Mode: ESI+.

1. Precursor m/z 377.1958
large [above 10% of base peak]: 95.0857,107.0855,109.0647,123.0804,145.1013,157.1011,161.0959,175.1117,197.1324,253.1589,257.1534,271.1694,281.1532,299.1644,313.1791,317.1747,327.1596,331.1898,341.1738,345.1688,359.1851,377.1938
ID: No confident match or formula. tR 8.7 min.

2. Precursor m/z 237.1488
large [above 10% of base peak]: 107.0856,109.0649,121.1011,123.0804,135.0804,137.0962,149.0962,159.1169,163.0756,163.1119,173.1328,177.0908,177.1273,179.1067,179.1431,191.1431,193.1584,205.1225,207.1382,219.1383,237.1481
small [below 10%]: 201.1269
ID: Likely formula C14H20O3 ([M+H]+, ion C14H21O3+). tR 8.7 min.
Peak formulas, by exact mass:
- 107.0856 C8H11+
- 109.0649 C7H9O+
- 121.1011 C9H13+
- 135.0804 C9H11O+
- 137.0962 C9H13O+
- 149.0962 C10H13O+
- 159.1169 C12H15+
- 163.0756 C10H11O2+
- 163.1119 C11H15O+
- 173.1328 C13H17+
- 177.0908 C11H13O2+
- 177.1273 C12H17O+
- 179.1067 C11H15O2+
- 179.1431 C12H19O+
- 191.1431 C13H19O+
- 193.1584 C13H21O+
- 201.1269 C14H17O+
- 205.1225 C13H17O2+
- 207.1382 C13H19O2+
- 219.1383 C14H19O2+
- 237.1481 C14H21O3+ (precursor)

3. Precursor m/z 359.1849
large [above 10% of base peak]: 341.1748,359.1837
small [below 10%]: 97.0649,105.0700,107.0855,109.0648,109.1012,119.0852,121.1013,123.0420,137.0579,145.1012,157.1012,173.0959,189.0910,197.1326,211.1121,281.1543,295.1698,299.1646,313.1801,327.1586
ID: The ion is C21H27O5+. Possibly an in-source product of scan 1. tR 8.7 min.
Peak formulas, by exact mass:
- 97.0649 C6H9O+
- 105.0700 C8H9+
- 107.0855 C8H11+
- 109.0648 C7H9O+
- 109.1012 C8H13+
- 119.0852 C9H11+
- 121.1013 C9H13+
- 145.1012 C11H13+
- 157.1012 C12H13+
- 173.0959 C12H13O+
- 189.0910 C12H13O2+
- 197.1326 C15H17+
- 211.1121 C15H15O+
- 281.1543 C19H21O2+
- 295.1698 C20H23O2+
- 299.1646 C19H23O3+
- 313.1801 C20H25O3+
- 327.1586 C20H23O4+
- 341.1748 C21H25O4+
- 359.1837 C21H27O5+ (precursor)

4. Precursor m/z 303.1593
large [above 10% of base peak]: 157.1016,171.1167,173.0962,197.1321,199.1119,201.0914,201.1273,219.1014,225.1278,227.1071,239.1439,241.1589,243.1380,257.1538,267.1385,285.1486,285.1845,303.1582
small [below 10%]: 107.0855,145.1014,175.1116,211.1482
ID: The ion is C18H23O4+. tR 8.7 min.
Peak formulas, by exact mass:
- 107.0855 C8H11+
- 145.1014 C11H13+
- 157.1016 C12H13+
- 171.1167 C13H15+
- 173.0962 C12H13O+
- 175.1116 C12H15O+
- 197.1321 C15H17+
- 199.1119 C14H15O+
- 201.0914 C13H13O2+
- 201.1273 C14H17O+
- 211.1482 C16H19+
- 219.1014 C13H15O3+
- 225.1278 C16H17O+
- 227.1071 C15H15O2+
- 239.1439 C17H19O+
- 241.1589 C17H21O+
- 243.1380 C16H19O2+
- 257.1538 C17H21O2+
- 267.1385 C18H19O2+
- 285.1486 C18H21O3+
- 303.1582 C18H23O4+ (precursor)

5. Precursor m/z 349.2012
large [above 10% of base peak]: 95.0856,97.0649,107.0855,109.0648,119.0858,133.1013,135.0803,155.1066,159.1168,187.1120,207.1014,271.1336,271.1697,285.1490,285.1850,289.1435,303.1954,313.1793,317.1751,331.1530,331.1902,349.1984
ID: Unknown. tR 8.7 min.

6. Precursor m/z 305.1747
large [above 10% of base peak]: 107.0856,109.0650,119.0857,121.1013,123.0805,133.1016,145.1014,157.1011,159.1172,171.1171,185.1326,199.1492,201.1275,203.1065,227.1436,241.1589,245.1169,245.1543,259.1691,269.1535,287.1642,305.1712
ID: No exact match. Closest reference: parthenolide, C=C1C(=O)OC2C1CCC(C)=CCCC1(C)OC21 ([M+H]+ 249.1485), shifted by +56.0262 (+C3H4O). Likely C18H24O4, observed as [M+H]+. The link is tentative. tR 8.7 min.
Peak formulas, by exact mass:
- 107.0856 C8H11+
- 109.0650 C7H9O+
- 119.0857 C9H11+
- 121.1013 C9H13+
- 133.1016 C10H13+
- 145.1014 C11H13+
- 157.1011 C12H13+
- 159.1172 C12H15+
- 171.1171 C13H15+
- 185.1326 C14H17+
- 201.1275 C14H17O+
- 203.1065 C13H15O2+
- 227.1436 C16H19O+
- 241.1589 C17H21O+
- 245.1169 C15H17O3+
- 245.1543 C16H21O2+
- 259.1691 C17H23O2+
- 269.1535 C18H21O2+
- 287.1642 C18H23O3+

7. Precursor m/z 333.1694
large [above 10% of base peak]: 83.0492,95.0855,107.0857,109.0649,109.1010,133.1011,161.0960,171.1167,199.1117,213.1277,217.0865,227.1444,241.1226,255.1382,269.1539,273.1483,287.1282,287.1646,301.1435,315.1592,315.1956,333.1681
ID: The ion is C19H25O5+. tR 8.8 min.
Peak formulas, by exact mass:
- 83.0492 C5H7O+
- 95.0855 C7H11+
- 107.0857 C8H11+
- 109.0649 C7H9O+
- 109.1010 C8H13+
- 133.1011 C10H13+
- 161.0960 C11H13O+
- 171.1167 C13H15+
- 199.1117 C14H15O+
- 213.1277 C15H17O+
- 217.0865 C13H13O3+
- 241.1226 C16H17O2+
- 255.1382 C17H19O2+
- 269.1539 C18H21O2+
- 273.1483 C17H21O3+
- 287.1282 C17H19O4+
- 287.1646 C18H23O3+
- 301.1435 C18H21O4+
- 315.1592 C19H23O4+
- 333.1681 C19H25O5+ (precursor)

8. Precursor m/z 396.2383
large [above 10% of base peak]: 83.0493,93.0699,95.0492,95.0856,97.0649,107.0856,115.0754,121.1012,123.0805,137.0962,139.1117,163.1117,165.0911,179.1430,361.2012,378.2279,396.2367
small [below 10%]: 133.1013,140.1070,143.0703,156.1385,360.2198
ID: The ion is C21H34NO6+. tR 8.8 min.
Peak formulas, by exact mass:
- 83.0493 C5H7O+
- 93.0699 C7H9+
- 95.0492 C6H7O+
- 95.0856 C7H11+
- 97.0649 C6H9O+
- 107.0856 C8H11+
- 115.0754 C6H11O2+
- 121.1012 C9H13+
- 133.1013 C10H13+
- 137.0962 C9H13O+
- 139.1117 C9H15O+
- 140.1070 C8H14NO+
- 143.0703 C7H11O3+
- 156.1385 C9H18NO+
- 163.1117 C11H15O+
- 165.0911 C10H13O2+
- 179.1430 C12H19O+
- 361.2012 C21H29O5+
- 378.2279 C21H32NO5+
- 396.2367 C21H34NO6+ (precursor)

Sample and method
Source given for the study: environmental samples
Mass spectrometer: Q Exactive
Run details: extract: PPL solid-phase extraction, methanol eluate; material: seawater dissolved organic matter extract
Title: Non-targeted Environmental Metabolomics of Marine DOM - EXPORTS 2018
